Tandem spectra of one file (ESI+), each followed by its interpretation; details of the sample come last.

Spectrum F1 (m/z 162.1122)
++ (5-20%): 56.0501 [C3H6N+]	59.0722	103.0401
+++ (above 20% of base peak): 43.0185 [C2H3O+]	45.0350	60.0805 [C3H10N+]	85.0280 [C4H5O2+]	97.0291	102.0932	162.1117 [precursor]
Composition C7H16NO3+; not identified further. Likely class: Organonitrogen compounds. Confidence 1.00. Observed at 32.2 min.

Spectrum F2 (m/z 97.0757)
++ (5-20%): 68.0491 [C4H6N+]	81.0440 [C4H5N2+]	82.0523
+++ (above 20% of base peak): 42.0340 [C2H4N+]	52.0171 [C3H2N+]	56.0493 [C3H6N+]	70.0656 [C4H8N+]	97.0755 [precursor]
Composition C5H9N2+; not identified further. Confidence 1.00. Observed at 32.3 min.

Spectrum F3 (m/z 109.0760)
++ (5-20%): 55.0418	80.0486 [C5H6N+]	82.0520	82.0644 [C5H8N+]
+++ (above 20% of base peak): 41.0391 [C3H5+]	65.0401	67.0412	68.0498 [C4H6N+]	92.0501 [C6H6N+]	109.0754 [precursor]
Composition C6H9N2+; not identified further. Confidence 1.00. Observed at 32.3 min.

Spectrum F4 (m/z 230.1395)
++ (5-20%): 58.0660 [C3H8N+]	124.0877 [C6H10N3+]	157.0773
+++ (above 20% of base peak): 42.0342 [C2H4N+]	44.0510	82.0655 [C5H8N+]	107.0606 [C6H7N2+]	148.0914	149.0840	230.1399 [precursor]
Composition C12H16N5+; not identified further. Confidence 0.94. Observed at 32.3 min.

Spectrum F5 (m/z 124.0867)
++ (5-20%): 66.0343 [C4H4N+]	81.0455 [C4H5N2+]	82.0529	96.0692	97.0761 [C5H9N2+]	107.0613 [C6H7N2+]
+++ (above 20% of base peak): 42.0347 [C2H4N+]	56.0498 [C3H6N+]	83.0607 [C4H7N2+]	124.0864 [precursor]
Composition C6H10N3+; not identified further. Possibly formed in the source. Confidence 1.00. Observed at 32.5 min.

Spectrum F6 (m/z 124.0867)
++ (5-20%): 42.0343 [C2H4N+]	66.0344 [C4H4N+]	82.0532	107.0594 [C6H7N2+]	109.0618
+++ (above 20% of base peak): 56.0498 [C3H6N+]	83.0606 [C4H7N2+]	96.0683	97.0765 [C5H9N2+]	124.0868 [precursor]
Composition C6H10N3+; not identified further. Possibly formed in the source. Confidence 1.00. Observed at 32.5 min.

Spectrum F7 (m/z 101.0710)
+ (below 5%): 56.0773	71.0679
++ (5-20%): 43.0175 [C2H3O+]	44.0497 [C2H6N+]	72.9364	84.0435 [C4H6NO+]	101.0706 [precursor]
+++ (above 20% of base peak): 41.0392 [C3H5+]	56.0500 [C3H6N+]
Composition C4H9N2O+; not identified further. Confidence 1.00. Observed at 32.7 min.

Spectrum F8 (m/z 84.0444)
++ (5-20%): 55.0189 [C3H3O+]	84.0441 [precursor]
+++ (above 20% of base peak): 41.0391 [C3H5+]	56.0500 [C3H6N+]
Composition C4H6NO+; not identified further. Confidence 1.00. Observed at 32.8 min.

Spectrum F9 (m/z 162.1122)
+ (below 5%): 109.0274
++ (5-20%): 58.0652 [C3H8N+]	85.0262	102.0937	103.0391 [C4H7O3+]	144.0033
+++ (above 20% of base peak): 43.0180 [C2H3O+]	60.0818 [C3H10N+]	162.1119 [precursor]
Composition C7H16NO3+; not identified further. Likely class: Organonitrogen compounds. Confidence 0.99. Observed at 32.8 min.

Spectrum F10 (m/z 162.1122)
++ (5-20%): 43.0178 [C2H3O+]	57.0328 [C3H5O+]	94.0623	134.0699
+++ (above 20% of base peak): 41.0396 [C3H5+]	60.0812 [C3H10N+]	85.0280 [C4H5O2+]	102.0912 [C5H12NO+]	103.0392 [C4H7O3+]	162.1113 [precursor]
Composition C7H16NO3+; not identified further. Confidence 1.00. Observed at 32.9 min.

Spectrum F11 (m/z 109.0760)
++ (5-20%): 42.0350	62.9707
+++ (above 20% of base peak): 41.0392 [C3H5+]	67.0415	68.0502 [C4H6N+]	80.0494 [C5H6N+]	82.0634	92.0501 [C6H6N+]	93.0586	109.0760 [precursor]
Composition C6H9N2+; not identified further. Confidence 1.00. Observed at 32.9 min.

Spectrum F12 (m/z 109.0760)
++ (5-20%): 42.0336 [C2H4N+]	54.0320	67.0516	79.0528	93.0558
+++ (above 20% of base peak): 41.0393 [C3H5+]	67.0414	68.0491 [C4H6N+]	69.0577	109.0756 [precursor]
Composition C6H9N2+; not identified further. Possibly formed in the source. Confidence 1.00. Observed at 33.0 min.

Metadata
Sample origin: Homo sapiens
Instrument: 6545 Q-TOF LC/MS
Sample metadata: dose: 15 uL injection
Dataset: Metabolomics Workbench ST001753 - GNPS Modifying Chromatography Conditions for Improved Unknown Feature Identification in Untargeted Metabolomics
Keywords: GNPS
